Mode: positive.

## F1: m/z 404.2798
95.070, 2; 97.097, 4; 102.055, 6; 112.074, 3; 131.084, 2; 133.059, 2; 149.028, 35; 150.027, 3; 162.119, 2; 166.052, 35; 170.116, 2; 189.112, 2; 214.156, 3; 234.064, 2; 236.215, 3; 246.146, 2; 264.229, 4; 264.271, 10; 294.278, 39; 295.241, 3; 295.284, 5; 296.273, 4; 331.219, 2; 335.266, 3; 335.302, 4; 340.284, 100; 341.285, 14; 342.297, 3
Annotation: Ion C21H42NO4S+, likely [M+H]+ of C21H41NO4S; structure open. Elutes at 6.3 min.
Chance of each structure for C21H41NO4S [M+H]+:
  2-(hexadecanoylamino)-4-methylsulfinylbutanoic acid, CCCCCCCCCCCCCCCC(=O)NC(CCS(C)=O)C(=O)O (in silico) (0.14)
  other (0.86)
Assigned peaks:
  340.284: C20H38NO3+ (CH4OS lost)
  294.278: C19H36NO+
  166.052: C5H12NO3S+
  102.055: C4H8NO2+

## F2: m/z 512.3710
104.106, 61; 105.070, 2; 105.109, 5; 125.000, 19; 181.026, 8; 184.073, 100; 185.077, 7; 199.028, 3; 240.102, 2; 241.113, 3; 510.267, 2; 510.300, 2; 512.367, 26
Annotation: The ion is C25H55NO7P+. Elutes at 5.8 min.
Assigned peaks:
  512.367: C25H55NO7P+ (precursor)
  184.073: C5H15NO4P+
  181.026: C5H10O5P+
  125.000: C2H6O4P+
  104.106: C5H14NO+

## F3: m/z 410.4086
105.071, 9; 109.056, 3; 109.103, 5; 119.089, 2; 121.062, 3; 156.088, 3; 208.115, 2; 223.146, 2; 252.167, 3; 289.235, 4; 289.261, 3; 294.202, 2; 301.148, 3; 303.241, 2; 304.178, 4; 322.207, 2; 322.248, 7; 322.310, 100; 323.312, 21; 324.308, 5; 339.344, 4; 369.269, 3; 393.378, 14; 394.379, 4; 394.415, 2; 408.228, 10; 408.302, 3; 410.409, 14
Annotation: Ion C25H52N3O+, likely [M+H]+ of C25H51N3O; structure open. Elutes at 5.0 min.
Assigned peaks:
  410.409: C25H52N3O+ (precursor)
  322.310: C21H40NO+ (C4H12N2 lost)
  109.103: C8H13+
  105.071: C8H9+

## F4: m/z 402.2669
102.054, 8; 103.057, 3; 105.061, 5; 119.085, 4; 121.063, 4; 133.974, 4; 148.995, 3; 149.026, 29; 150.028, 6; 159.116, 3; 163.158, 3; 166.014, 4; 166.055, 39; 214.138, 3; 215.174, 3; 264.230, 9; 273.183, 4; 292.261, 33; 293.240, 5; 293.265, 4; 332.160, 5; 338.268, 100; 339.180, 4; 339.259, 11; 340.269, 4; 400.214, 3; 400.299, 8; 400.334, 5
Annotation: Ion C21H40NO4S+, likely [M+H]+ of C21H39NO4S; structure open. Elutes at 5.9 min.
Assigned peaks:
  340.269: C20H38NOS+ (CH2O3 lost)
  338.268: C20H36NO3+ (CH4OS lost)
  292.261: C19H34NO+
  273.183: C18H25O2+
  264.230: C17H30NO+
  166.055: C5H12NO3S+
  149.026: C5H9O3S+
  102.054: C4H8NO2+

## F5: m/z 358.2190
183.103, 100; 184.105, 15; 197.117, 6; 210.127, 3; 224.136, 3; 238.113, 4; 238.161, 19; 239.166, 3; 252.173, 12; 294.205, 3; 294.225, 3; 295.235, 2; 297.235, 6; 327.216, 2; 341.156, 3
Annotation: Unknown. Elutes at 4.0 min.

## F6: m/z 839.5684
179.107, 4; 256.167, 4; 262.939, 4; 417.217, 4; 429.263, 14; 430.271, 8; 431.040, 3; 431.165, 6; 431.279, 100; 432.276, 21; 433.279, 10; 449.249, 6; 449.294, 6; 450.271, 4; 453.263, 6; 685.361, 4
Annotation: The ion is C48H80NaO10+. Elutes at 5.0 min.

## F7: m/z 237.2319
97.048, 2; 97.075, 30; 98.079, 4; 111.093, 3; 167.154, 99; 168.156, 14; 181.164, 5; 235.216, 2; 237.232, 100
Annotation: The ion is C15H29N2+. Elutes at 4.2 min.
Chance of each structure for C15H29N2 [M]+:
  2-ethyl-1,3-dipentylimidazol-1-ium, CCCCCn1cc[n+](CCCCC)c1CC (0.30)
  2-hexyl-1-methyl-3-pentylimidazol-1-ium, CCCCCCc1n(CCCCC)cc[n+]1C (0.05)
  other (0.65)
Assigned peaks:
  237.232: C15H29N2+ (precursor)
  167.154: C10H19N2+ (C5H10 lost)
  97.075: C5H9N2+

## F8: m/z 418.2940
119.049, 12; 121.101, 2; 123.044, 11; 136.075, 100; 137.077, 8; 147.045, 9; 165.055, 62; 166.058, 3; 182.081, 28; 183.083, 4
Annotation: Ion C25H40NO4+, likely [M+H]+ of C25H39NO4; structure open. Elutes at 6.4 min.
Assigned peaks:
  182.081: C9H12NO3+
  165.055: C9H9O3+
  147.045: C9H7O2+
  136.075: C8H10NO+
  123.044: C7H7O2+
  119.049: C8H7O+

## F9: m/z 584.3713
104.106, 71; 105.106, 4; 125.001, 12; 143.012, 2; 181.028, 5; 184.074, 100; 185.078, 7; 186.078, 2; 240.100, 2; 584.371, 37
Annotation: Level 3: LPC 23:5 | C31H54NO7P | [M+H]+. Elutes at 5.7 min.
Assigned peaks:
  584.371: C31H55NO7P+ (precursor)
  125.001: C2H6O4P+
  104.106: C5H14NO+

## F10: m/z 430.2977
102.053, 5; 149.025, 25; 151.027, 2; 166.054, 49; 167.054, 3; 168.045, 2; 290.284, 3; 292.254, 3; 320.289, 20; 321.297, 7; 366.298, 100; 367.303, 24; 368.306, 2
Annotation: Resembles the [M+H]+ spectrum of FA 18:1 amide of methionine (m/z 414.3036); the precursor differs by +O. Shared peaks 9, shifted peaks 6. Likely C23H43NO4S, observed as [M+H]+. The formula is firmer than the structure. Elutes at 6.5 min.
Assigned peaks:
  366.298: C22H40NO3+ (CH4OS lost)
  290.284: C20H36N+
  166.054: C5H12NO3S+
  149.025: C5H9O3S+
  102.053: C4H8NO2+

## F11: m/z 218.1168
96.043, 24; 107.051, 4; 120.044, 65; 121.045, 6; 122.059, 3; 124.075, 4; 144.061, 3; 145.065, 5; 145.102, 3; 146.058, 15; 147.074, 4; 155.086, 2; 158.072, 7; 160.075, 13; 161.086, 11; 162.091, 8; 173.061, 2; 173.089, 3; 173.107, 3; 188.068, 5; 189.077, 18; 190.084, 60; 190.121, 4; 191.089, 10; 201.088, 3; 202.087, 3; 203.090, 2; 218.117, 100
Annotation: Ion C13H16NO2+, likely [M+H]+ of C13H15NO2; structure open. Elutes at 4.3 min.
Assigned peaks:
  218.117: C13H16NO2+ (precursor)
  202.087: C12H12NO2+ (CH4 lost)
  190.121: C12H16NO+ (CO lost)
  190.084: C11H12NO2+ (C2H4 lost)
  162.091: C10H12NO+ (C3H4O lost)
  160.075: C10H10NO+ (C3H6O lost)
  146.058: C9H8NO+ (C4H8O lost)
  145.102: C11H13+ (C2H3NO2 lost)
  145.065: C10H9O+ (C3H7NO lost)
  124.075: C7H10NO+ (C6H6O lost)
  122.059: C7H8NO+ (C6H8O lost)
  120.044: C7H6NO+ (C6H10O lost)
  96.043: C5H6NO+

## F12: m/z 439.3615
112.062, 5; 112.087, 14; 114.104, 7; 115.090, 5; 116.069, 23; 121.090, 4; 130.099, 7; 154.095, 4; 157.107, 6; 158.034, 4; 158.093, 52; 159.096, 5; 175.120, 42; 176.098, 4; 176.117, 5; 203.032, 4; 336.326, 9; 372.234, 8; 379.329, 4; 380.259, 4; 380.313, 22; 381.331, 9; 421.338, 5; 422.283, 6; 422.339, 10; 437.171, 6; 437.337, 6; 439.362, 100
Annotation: Ion C24H47N4O3+, likely [M+H]+ of C24H46N4O3; structure open. Elutes at 5.7 min.
Assigned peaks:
  439.362: C24H47N4O3+ (precursor)
  422.339: C24H44N3O3+ (NH3 lost)
  380.313: C23H42NO3+ (CH5N3 lost)
  379.329: C23H43N2O2+ (CH4N2O lost)
  336.326: C22H42NO+
  176.117: C10H14N3+
  158.093: C6H12N3O2+
  157.107: C6H13N4O+
  112.087: C5H10N3+

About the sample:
Source given for the study: animalia
Acquired on: maXis
Preparation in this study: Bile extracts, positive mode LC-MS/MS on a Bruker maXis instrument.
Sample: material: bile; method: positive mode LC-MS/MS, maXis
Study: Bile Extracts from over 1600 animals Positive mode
Tags: Bile Acids, Animals, Bile Salts
MassIVE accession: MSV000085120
